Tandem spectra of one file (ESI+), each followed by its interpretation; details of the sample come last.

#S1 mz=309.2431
103.0548 [3.15], 105.0694 [100.00] = C8H9+, 107.0488 [25.59] = C7H7O+, 107.0850 [77.98] = C8H11+, 109.0654 [7.82] = C7H9O+, 109.1006 [38.18] = C8H13+, 111.0797 [8.40] = C7H11O+, 117.0698 [27.05] = C9H9+, 119.0846 [49.15] = C9H11+, 121.0641 [3.47], 121.1005 [14.22], 123.0796 [5.51] = C8H11O+, 129.0690 [5.22] = C10H9+, 131.0854 [8.28] = C10H11+, 133.1012 [13.77], 135.1164 [6.62] = C10H15+, 141.0902 [3.81], 143.0850 [8.77] = C11H11+, 144.0937 [4.00], 145.0992 [7.08], 150.1041 [3.72], 151.1109 [38.01] = C10H15O+, 157.1003 [3.31], 161.1320 [3.19], 163.1113 [6.56] = C11H15O+, 165.1264 [4.24] = C11H17O+
Annotation: Composition C19H33O3+; not identified further. tR 806 s.

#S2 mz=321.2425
103.0559 [13.99], 105.0697 [100.00] = C8H9+, 107.0491 [85.74] = C7H7O+, 107.0854 [61.62] = C8H11+, 109.0649 [24.10] = C7H9O+, 109.1013 [13.99] = C8H13+, 111.0780 [7.06], 115.0526 [5.98], 116.0593 [12.04], 117.0687 [32.74] = C9H9+, 118.0791 [6.30], 119.0844 [46.90] = C9H11+, 121.0996 [20.09], 128.0603 [8.99], 129.0683 [8.94], 130.0781 [9.57], 131.0862 [36.38], 133.0646 [4.01] = C9H9O+, 133.1016 [5.99], 135.0785 [7.81], 135.1171 [6.82], 142.0773 [9.80], 143.0856 [7.69] = C11H11+, 145.1002 [19.47] = C11H13+, 147.1160 [4.56] = C11H15+, 149.0942 [12.51], 159.1147 [8.90], 163.0753 [5.48]
Annotation: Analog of drostanolone m (CC1CC2(C)C(CCC3C4CCC(=O)C4(C)CCC32)CC1O); mass difference +15.9949, +O. Ion C20H33O3+, neutral C20H32O3. Probably an extra oxygen (hydroxylated or oxidized form); the site is not known. The scaffold is a hypothesis. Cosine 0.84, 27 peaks. tR 807 s.

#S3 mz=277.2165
103.0533 [4.37] = C8H7+, 105.0696 [84.23] = C8H9+, 106.0758 [6.29], 107.0486 [13.59] = C7H7O+, 107.0850 [100.00] = C8H11+, 108.0566 [4.78], 109.0637 [10.93] = C7H9O+, 109.0999 [12.82] = C8H13+, 111.0782 [6.66], 116.0590 [6.84], 117.0671 [9.16], 119.0847 [16.15] = C9H11+, 121.0650 [5.86] = C8H9O+, 121.1014 [17.74], 122.0711 [9.01], 123.0436 [5.54] = C7H7O2+, 128.0598 [4.69], 129.0682 [10.01], 130.0763 [6.09], 131.0822 [8.22], 133.0646 [7.96] = C9H9O+, 133.1004 [7.15], 135.0781 [4.65], 135.1172 [15.80] = C10H15+, 145.1001 [8.23] = C11H13+, 151.1101 [7.73], 156.0922 [7.26], 157.0962 [5.46]
Annotation: Composition C18H29O2+; not identified further. Likely class: Prenol lipids. tR 807 s.

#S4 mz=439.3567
105.0688 [42.09] = C8H9+, 107.0851 [94.87] = C8H11+, 109.1011 [100.00] = C8H13+, 111.0813 [17.29], 119.0847 [62.84] = C9H11+, 121.1003 [77.10], 123.1167 [97.56] = C9H15+, 127.1110 [15.43] = C8H15O+, 133.1010 [61.52], 135.1156 [57.23] = C10H15+, 137.1313 [57.37] = C10H17+, 145.0991 [19.43], 147.1153 [17.52] = C11H15+, 149.1310 [29.49] = C11H17+, 155.0869 [13.67], 157.1002 [27.25] = C12H13+, 159.1179 [35.72], 163.1103 [22.68] = C11H15O+, 163.1458 [18.68], 171.1168 [16.13] = C13H15+, 173.1313 [33.76] = C13H17+, 181.0995 [22.00] = C14H13+, 189.1624 [14.82] = C14H21+, 199.1477 [24.04] = C15H19+, 203.1783 [16.33] = C15H23+, 213.1634 [28.34] = C16H21+, 215.1803 [34.01], 245.1896 [15.88] = C17H25O+
Annotation: C30H47O2+; most likely C30H46O2 as [M+H]+. No structure assigned. tR 807 s.

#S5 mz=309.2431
105.0697 [100.00] = C8H9+, 107.0491 [27.71] = C7H7O+, 107.0851 [92.58] = C8H11+, 109.0644 [18.46] = C7H9O+, 109.1007 [46.58] = C8H13+, 116.0626 [3.56], 117.0698 [29.03] = C9H9+, 119.0847 [59.67] = C9H11+, 121.0652 [4.19] = C8H9O+, 121.0999 [19.40], 123.0790 [5.48], 129.0690 [10.92] = C10H9+, 131.0854 [11.72] = C10H11+, 133.1009 [23.75], 135.1150 [11.30], 137.0947 [5.67] = C9H13O+, 143.0863 [3.18], 145.1010 [7.61] = C11H13+, 147.1162 [3.69], 151.1113 [34.28] = C10H15O+, 153.1261 [3.47], 161.1309 [3.00], 163.1108 [15.75] = C11H15O+, 185.1317 [4.36], 189.1246 [3.26]
Annotation: C19H33O3+; most likely C19H32O3 as [M+H]+. No structure assigned. tR 808 s.

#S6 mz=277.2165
103.0541 [5.62] = C8H7+, 105.0696 [100.00] = C8H9+, 106.0783 [13.95] = C8H10+•, 107.0490 [11.58] = C7H7O+, 107.0852 [59.42] = C8H11+, 108.0564 [4.83], 109.0643 [4.87] = C7H9O+, 109.1013 [13.10] = C8H13+, 110.0322 [4.56], 111.0439 [6.65] = C6H7O2+, 111.0812 [5.59], 115.0552 [5.28], 117.0704 [5.98] = C9H9+, 119.0839 [8.41], 121.0633 [16.70], 121.1005 [5.88], 128.0605 [7.70], 129.0688 [10.24] = C10H9+, 131.0854 [12.16] = C10H11+, 133.0989 [7.87], 134.0719 [6.74], 135.1143 [8.61], 145.0641 [3.23], 151.1093 [7.47], 156.0904 [3.21], 157.0482 [3.21], 157.1017 [10.17], 177.1251 [3.08]
Annotation: Composition C18H29O2+; not identified further. Likely class: Prenol lipids. tR 808 s.

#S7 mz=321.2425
105.0699 [100.00] = C8H9+, 107.0493 [98.39] = C7H7O+, 107.0849 [85.11] = C8H11+, 109.0650 [8.25] = C7H9O+, 109.1012 [13.05] = C8H13+, 111.0792 [9.92] = C7H11O+, 115.0540 [8.03] = C9H7+, 116.0616 [10.93] = C9H8+•, 117.0668 [13.20], 119.0844 [49.46] = C9H11+, 121.1003 [18.35], 123.0794 [13.83] = C8H11O+, 125.0943 [8.30], 129.0693 [12.78] = C10H9+, 131.0851 [53.91] = C10H11+, 133.1011 [7.23], 135.0821 [7.59], 144.0954 [10.16], 145.1021 [19.48], 149.1350 [6.98], 153.0662 [21.23], 155.0831 [9.39], 162.0908 [8.52], 165.1255 [8.45], 203.0847 [7.79], 206.1060 [8.36], 223.0748 [9.81], 278.0921 [8.25]
Annotation: C20H33O3+; most likely C20H32O3 as [M+H]+. No structure assigned. tR 808 s.

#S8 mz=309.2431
105.0694 [100.00] = C8H9+, 107.0490 [12.01] = C7H7O+, 107.0851 [71.97] = C8H11+, 109.0643 [24.71] = C7H9O+, 109.1011 [34.86] = C8H13+, 111.0437 [4.60] = C6H7O2+, 111.0793 [4.51] = C7H11O+, 113.0952 [6.99] = C7H13O+, 117.0696 [20.12] = C9H9+, 119.0847 [53.27] = C9H11+, 121.0626 [5.54], 121.1004 [22.00], 129.0680 [10.57], 130.0771 [4.46], 131.0861 [10.50], 133.1004 [19.69], 135.1163 [7.23] = C10H15+, 137.0969 [3.94], 143.0848 [5.24] = C11H11+, 147.0780 [3.45], 147.1158 [4.43] = C11H15+, 151.1106 [37.79] = C10H15O+, 161.1302 [5.83], 163.1109 [13.85] = C11H15O+, 277.2139 [3.18]
Annotation: C19H33O3+; most likely C19H32O3 as [M+H]+. No structure assigned. tR 809 s.

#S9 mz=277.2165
103.0523 [10.49], 104.0595 [7.29], 105.0695 [100.00] = C8H9+, 107.0490 [7.32] = C7H7O+, 107.0854 [62.16] = C8H11+, 108.0888 [4.98], 109.0998 [10.74], 111.0780 [7.32], 113.0580 [6.59], 115.0517 [3.88], 117.0702 [19.60] = C9H9+, 119.0839 [28.52], 121.0636 [8.03] = C8H9O+, 121.1006 [28.05], 128.0599 [5.30], 129.0713 [4.26], 131.0851 [9.77] = C10H11+, 133.1005 [9.44], 135.0784 [3.84], 135.1171 [7.39] = C10H15+, 137.1018 [4.17], 142.0755 [7.11], 148.0892 [4.75], 151.1093 [6.87], 157.1002 [6.74], 191.0740 [4.72], 205.0948 [3.81], 259.2262 [6.08]
Annotation: Composition C18H29O2+; not identified further. Likely class: Prenol lipids. tR 809 s.

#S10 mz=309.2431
103.0524 [7.85], 104.0620 [5.79], 105.0696 [95.51] = C8H9+, 107.0490 [25.07] = C7H7O+, 107.0849 [100.00] = C8H11+, 109.0634 [26.12], 109.1007 [68.21] = C8H13+, 111.0809 [9.78] = C7H11O+, 115.0554 [5.69], 117.0680 [19.62], 119.0844 [73.39] = C9H11+, 121.0639 [9.63] = C8H9O+, 121.0994 [17.26], 123.0795 [9.67] = C8H11O+, 129.0711 [21.15], 131.0841 [12.95], 133.0638 [5.76] = C9H9O+, 133.1009 [21.45], 137.0946 [10.03], 143.0853 [18.24] = C11H11+, 145.0993 [27.08], 149.0940 [6.91], 151.1106 [41.99] = C10H15O+, 153.1261 [7.50] = C10H17O+, 159.1143 [9.80], 161.1314 [7.60] = C12H17+, 163.1105 [19.64] = C11H15O+, 179.1425 [5.81] = C12H19O+
Annotation: C19H33O3+; most likely C19H32O3 as [M+H]+. No structure assigned. tR 810 s.

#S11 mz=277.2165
103.0557 [6.90], 105.0694 [100.00] = C8H9+, 107.0490 [25.46] = C7H7O+, 107.0848 [66.41] = C8H11+, 109.0648 [16.55] = C7H9O+, 109.0976 [6.49], 117.0707 [11.87], 119.0858 [29.96] = C9H11+, 121.0994 [15.62], 123.1159 [10.37] = C9H15+, 128.0620 [26.29] = C10H8+•, 129.0687 [33.13] = C10H9+, 130.0753 [11.19], 131.0849 [30.74] = C10H11+, 133.0646 [10.34] = C9H9O+, 133.1009 [51.51], 135.0660 [10.13], 137.9953 [8.11], 146.1069 [4.20], 147.1157 [9.97] = C11H15+, 151.1102 [17.02], 163.1125 [10.53], 186.0988 [3.94]
Annotation: Composition C18H29O2+; not identified further. Likely class: Prenol lipids. tR 811 s.

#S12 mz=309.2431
103.0523 [5.55], 105.0695 [100.00] = C8H9+, 107.0485 [31.23] = C7H7O+, 107.0851 [49.68] = C8H11+, 108.0565 [5.40], 109.0648 [14.86] = C7H9O+, 109.1007 [37.77] = C8H13+, 117.0700 [15.26] = C9H9+, 119.0854 [35.42] = C9H11+, 121.1018 [7.17], 127.1109 [6.38] = C8H15O+, 128.0615 [5.21], 129.0697 [22.95] = C10H9+, 131.0845 [11.63] = C10H11+, 133.1008 [11.91], 135.1156 [27.27] = C10H15+, 137.0946 [7.99], 139.1099 [4.77], 141.1272 [6.36] = C9H17O+, 143.0848 [10.50] = C11H11+, 145.1059 [7.26], 151.0756 [5.41] = C9H11O2+, 151.1114 [38.50] = C10H15O+, 153.1276 [4.42] = C10H17O+, 161.1295 [4.48], 163.1117 [11.95] = C11H15O+, 165.0720 [6.79], 165.1290 [8.95]
Annotation: C19H33O3+; most likely C19H32O3 as [M+H]+. No structure assigned. tR 811 s.

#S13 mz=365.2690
105.0696 [16.20] = C8H9+, 107.0852 [38.11] = C8H11+, 109.0646 [39.48] = C7H9O+, 109.1005 [10.39] = C8H13+, 111.0418 [10.50], 111.0783 [8.47], 121.0642 [7.81] = C8H9O+, 121.1001 [24.93], 123.0799 [39.67] = C8H11O+, 123.1162 [12.63] = C9H15+, 124.0883 [9.60], 135.0807 [28.59] = C9H11O+, 137.0589 [33.64] = C8H9O2+, 145.1015 [7.57] = C11H13+, 147.1165 [10.69] = C11H15+, 149.0965 [7.12] = C10H13O+, 151.0752 [19.12] = C9H11O2+, 152.0822 [38.84] = C9H12O2+•, 165.0905 [75.68] = C10H13O2+, 165.1268 [13.50] = C11H17O+, 179.1064 [12.15] = C11H15O2+, 179.1435 [10.38], 194.1296 [21.11] = C12H18O2+•, 207.1362 [8.26] = C13H19O2+, 263.1992 [7.52] = C17H27O2+, 319.2648 [7.26], 347.2568 [74.95] = C22H35O3+ (loss of H2O), 365.2676 [100.00] = precursor
Annotation: Composition C22H37O4+; not identified further. tR 812 s.

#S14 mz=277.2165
103.0556 [9.13], 105.0693 [100.00] = C8H9+, 107.0848 [37.87] = C8H11+, 108.0565 [5.37], 108.0776 [8.50], 109.0647 [47.63] = C7H9O+, 109.1015 [9.17] = C8H13+, 117.0695 [10.64] = C9H9+, 119.0847 [56.54] = C9H11+, 127.0558 [4.82], 128.0642 [10.01], 129.0715 [12.63], 131.0861 [17.96] = C10H11+, 133.1004 [25.61], 135.0803 [13.72] = C9H11O+, 135.1168 [10.29] = C10H15+, 141.0696 [10.22] = C11H9+, 144.0828 [9.45], 145.1012 [9.83] = C11H13+, 149.1311 [13.28] = C11H17+, 169.0984 [3.65], 177.1263 [3.96]
Annotation: Composition C18H29O2+; not identified further. Likely class: Prenol lipids. tR 813 s.

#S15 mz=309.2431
103.0528 [13.40], 105.0696 [100.00] = C8H9+, 106.0757 [6.15], 107.0490 [15.19] = C7H7O+, 107.0851 [75.68] = C8H11+, 109.0650 [24.83] = C7H9O+, 109.1002 [28.61] = C8H13+, 111.0811 [8.86], 116.0599 [4.23], 117.0688 [15.73] = C9H9+, 119.0848 [31.81] = C9H11+, 121.1011 [19.20], 123.1159 [7.43] = C9H15+, 128.0609 [3.77], 129.0681 [11.05], 130.0780 [5.36], 131.0863 [17.11], 133.1009 [20.50], 135.0800 [4.30] = C9H11O+, 137.0958 [4.42] = C9H13O+, 143.0846 [7.89] = C11H11+, 145.1003 [3.73], 147.1178 [5.78], 151.1114 [14.65] = C10H15O+, 163.1104 [7.50] = C11H15O+, 165.1265 [14.21] = C11H17O+, 187.1098 [3.63], 203.1784 [3.67]
Annotation: C19H33O3+; most likely C19H32O3 as [M+H]+. No structure assigned. tR 813 s.

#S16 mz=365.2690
105.0685 [11.83] = C8H9+, 107.0850 [42.14] = C8H11+, 109.0642 [37.40] = C7H9O+, 109.1012 [17.10] = C8H13+, 111.0785 [7.17], 121.0999 [6.74], 123.0805 [29.52] = C8H11O+, 124.0875 [7.28], 135.0800 [34.69] = C9H11O+, 135.1152 [10.39], 137.0589 [29.20] = C8H9O2+, 139.0744 [8.48] = C8H11O2+, 147.1161 [10.44] = C11H15+, 151.0755 [27.93] = C9H11O2+, 152.0816 [38.70], 165.0905 [77.25] = C10H13O2+, 165.1257 [12.10], 175.1453 [7.38], 177.1268 [6.98] = C12H17O+, 179.1056 [10.89] = C11H15O2+, 181.1193 [7.57], 194.1290 [23.02] = C12H18O2+•, 207.1368 [8.67] = C13H19O2+, 249.1795 [6.95], 263.2001 [17.86] = C17H27O2+, 277.2136 [6.95] = C18H29O2+ (loss of C4H8O2), 347.2559 [60.16] = C22H35O3+ (loss of H2O), 365.2670 [100.00] = precursor
Annotation: Composition C22H37O4+; not identified further. tR 813 s.

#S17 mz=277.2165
101.0407 [3.23], 103.0525 [13.13], 105.0338 [3.11], 105.0695 [100.00] = C8H9+, 107.0476 [10.78], 107.0848 [33.57] = C8H11+, 109.0646 [20.48] = C7H9O+, 109.1012 [4.87] = C8H13+, 115.0537 [7.03] = C9H7+, 117.0690 [8.75] = C9H9+, 118.0754 [6.16], 119.0845 [18.09] = C9H11+, 121.0999 [9.21], 123.0787 [3.46], 127.0758 [3.16], 128.0604 [13.79], 129.0689 [6.51] = C10H9+, 131.0832 [6.77], 133.1008 [14.10], 135.0784 [8.91], 135.1142 [4.12], 143.0847 [8.25] = C11H11+, 217.1577 [5.65] = C15H21O+ (loss of C3H8O)
Annotation: Composition C18H29O2+; not identified further. Likely class: Prenol lipids. tR 814 s.

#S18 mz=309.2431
103.0536 [3.67], 105.0697 [100.00] = C8H9+, 107.0477 [6.04], 107.0850 [47.95] = C8H11+, 109.0642 [22.25] = C7H9O+, 109.1004 [18.80] = C8H13+, 111.0795 [4.90] = C7H11O+, 115.0542 [4.16] = C9H7+, 117.0693 [10.51] = C9H9+, 119.0849 [31.47] = C9H11+, 121.1001 [7.79], 123.0795 [10.27] = C8H11O+, 125.0967 [4.71], 128.0608 [3.81], 129.0693 [6.73] = C10H9+, 131.0852 [12.38] = C10H11+, 133.1008 [12.63], 135.0797 [5.84] = C9H11O+, 143.0859 [3.11], 147.1160 [6.92] = C11H15+, 151.1098 [5.61], 165.1264 [10.49] = C11H17O+
Annotation: C19H33O3+; most likely C19H32O3 as [M+H]+. No structure assigned. tR 814 s.

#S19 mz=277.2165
103.0534 [10.42] = C8H7+, 105.0695 [100.00] = C8H9+, 107.0484 [12.99] = C7H7O+, 107.0852 [44.48] = C8H11+, 108.0574 [6.88], 109.0633 [14.01], 115.0523 [4.50], 116.0623 [5.58], 117.0691 [15.73] = C9H9+, 118.0750 [3.10], 119.0849 [32.30] = C9H11+, 121.0630 [6.86], 121.1009 [10.55], 123.0811 [3.25], 127.0524 [6.07], 128.0637 [3.78], 129.0683 [11.08], 131.0827 [5.50], 133.0998 [9.08], 135.0784 [3.37], 141.0694 [7.10] = C11H9+, 145.1001 [6.59] = C11H13+, 147.1172 [3.36], 165.1255 [4.04], 177.1256 [3.46]
Annotation: Composition C18H29O2+; not identified further. Likely class: Prenol lipids. tR 814 s.

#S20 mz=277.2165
103.0523 [7.72], 105.0696 [100.00] = C8H9+, 107.0495 [12.11] = C7H7O+, 107.0851 [47.14] = C8H11+, 108.0564 [12.41] = C7H8O+•, 109.0646 [42.99] = C7H9O+, 109.1011 [11.49] = C8H13+, 111.0811 [9.63], 115.0552 [9.76], 117.0697 [22.84] = C9H9+, 119.0849 [45.80] = C9H11+, 121.0647 [12.15] = C8H9O+, 121.0994 [9.92], 123.0813 [7.59], 127.0524 [3.57], 128.0601 [9.17], 129.0685 [9.72] = C10H9+, 130.0787 [8.93], 131.0860 [9.45] = C10H11+, 133.1003 [27.17], 135.0799 [6.03] = C9H11O+, 135.1102 [3.14], 142.0753 [10.85], 143.0854 [8.04] = C11H11+, 151.1093 [3.16], 165.1255 [3.52]
Annotation: Composition C18H29O2+; not identified further. Likely class: Prenol lipids. tR 815 s.

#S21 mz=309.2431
105.0697 [100.00] = C8H9+, 107.0488 [3.89], 107.0851 [46.73] = C8H11+, 109.0641 [23.79] = C7H9O+, 109.1008 [26.88] = C8H13+, 115.0530 [3.16], 117.0702 [12.82] = C9H9+, 119.0849 [31.98] = C9H11+, 121.0651 [8.79] = C8H9O+, 121.1004 [10.30], 123.0798 [7.64] = C8H11O+, 125.0959 [8.16] = C8H13O+, 128.0603 [3.21], 129.0692 [9.76] = C10H9+, 131.0849 [8.12] = C10H11+, 133.1003 [13.22], 135.0788 [6.03], 143.0851 [4.29] = C11H11+, 145.1011 [5.30] = C11H13+, 147.1166 [7.55] = C11H15+, 165.1264 [18.21] = C11H17O+
Annotation: C19H33O3+; most likely C19H32O3 as [M+H]+. No structure assigned. tR 816 s.

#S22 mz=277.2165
103.0556 [3.27], 105.0691 [100.00] = C8H9+, 107.0499 [5.94], 107.0846 [38.84] = C8H11+, 108.0565 [4.92], 108.0924 [3.35], 109.0646 [18.91] = C7H9O+, 109.0976 [5.57], 110.0362 [9.05], 115.0537 [24.16] = C9H7+, 117.0692 [27.88] = C9H9+, 119.0848 [34.13] = C9H11+, 121.0643 [10.57] = C8H9O+, 121.0995 [15.80], 123.0785 [8.53], 128.0605 [13.79], 129.0683 [14.45], 130.0753 [6.01], 133.0989 [9.36], 135.1145 [5.39], 136.0876 [5.59], 137.0945 [3.91], 143.0847 [4.08] = C11H11+, 144.0922 [5.69], 151.1136 [4.16], 165.1252 [5.11], 183.0924 [3.42], 201.1304 [4.50]
Annotation: Composition C18H29O2+; not identified further. Likely class: Prenol lipids. tR 817 s.

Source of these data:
Organism: Oldenlandia diffusa
Acquired on: 6545 Q-TOF LC/MS
Study design: Herbal medicine extract of Oldenlandia diffusa (BHSSC) was prepared with 50% ethanol and profiled by LC-Q-TOF in positive ion mode. Five replicate data-dependent acquisition runs are provided with no comparison groups.
Preparation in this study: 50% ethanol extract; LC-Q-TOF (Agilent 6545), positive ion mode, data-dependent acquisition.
Sample metadata: material: herbal medicine (traditional Chinese medicine) extract; extract: 50% ethanol
Data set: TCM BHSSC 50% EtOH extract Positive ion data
